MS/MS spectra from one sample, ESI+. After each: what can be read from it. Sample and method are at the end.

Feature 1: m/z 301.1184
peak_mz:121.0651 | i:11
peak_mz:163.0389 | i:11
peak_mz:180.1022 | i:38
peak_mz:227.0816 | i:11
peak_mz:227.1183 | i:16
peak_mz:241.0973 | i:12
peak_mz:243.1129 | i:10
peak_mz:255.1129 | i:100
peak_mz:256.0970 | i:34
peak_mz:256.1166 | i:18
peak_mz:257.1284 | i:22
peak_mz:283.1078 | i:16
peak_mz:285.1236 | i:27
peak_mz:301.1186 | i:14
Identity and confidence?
Composition C16H17N2O4+; not identified further. RT = 3.0 min.
Fragment ions: 121.0651 C8H9O+ (C8H8N2O3 lost); 163.0389 C9H7O3+ (C7H10N2O lost); 180.1022 C10H14NO2+ (C6H3NO2 lost); 227.0816 C13H11N2O2+ (C3H6O2 lost); 227.1183 C14H15N2O+ (C2H2O3 lost); 241.0973 C14H13N2O2+ (C2H4O2 lost); 243.1129 C14H15N2O2+ (C2H2O2 lost); 255.1129 C15H15N2O2+ (CH2O2 lost); 256.0970 C15H14NO3+ (CH3NO lost); 257.1284 C15H17N2O2+ (CO2 lost); 283.1078 C16H15N2O3+ (H2O lost); 301.1186 precursor

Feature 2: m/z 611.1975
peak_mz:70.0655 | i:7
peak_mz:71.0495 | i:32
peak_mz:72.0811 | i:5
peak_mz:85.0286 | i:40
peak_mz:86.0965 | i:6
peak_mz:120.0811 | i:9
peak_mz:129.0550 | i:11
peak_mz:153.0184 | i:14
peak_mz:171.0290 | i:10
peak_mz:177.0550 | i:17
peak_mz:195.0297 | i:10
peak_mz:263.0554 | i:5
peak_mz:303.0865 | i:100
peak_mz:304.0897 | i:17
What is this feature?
Level 3: C28H34O15 | [M+H]+ | Hesperidin or isomer | COc1ccc(C2CC(=O)c3c(O)cc(OC4OC(COC5OC(C)C(O)C(O)C5O)C(O)C(O)C4O)cc3O2)cc1O The spectrum does not separate it from Neohesperidin (COc1ccc(C2CC(=O)c3c(O)cc(OC4OC(CO)C(O)C(O)C4OC4OC(C)C(O)C(O)C4O)cc3O2)cc1O). (Phenylpropanoids and polyketides > Flavonoids). RT = 3.0 min.
Fragment ions: 71.0495 C4H7O+; 85.0286 C4H5O2+; 129.0550 C6H9O3+; 153.0184 C7H5O4+; 171.0290 C7H7O5+; 177.0550 C10H9O3+; 195.0297 C9H7O5+; 263.0554 C13H11O6+; 303.0865 C16H15O6+

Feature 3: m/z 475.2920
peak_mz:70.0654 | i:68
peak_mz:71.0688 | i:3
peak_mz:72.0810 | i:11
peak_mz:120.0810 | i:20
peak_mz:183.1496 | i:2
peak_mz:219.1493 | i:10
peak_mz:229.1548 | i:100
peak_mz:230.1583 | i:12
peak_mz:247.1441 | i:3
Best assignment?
Composition C25H39N4O5+; not identified further. Class: Polypeptides. RT = 3.1 min.
Fragment ions: 70.0654 C4H8N+; 72.0810 C4H10N+; 120.0810 C8H10N+; 219.1493 C13H19N2O+; 229.1548 C11H21N2O3+
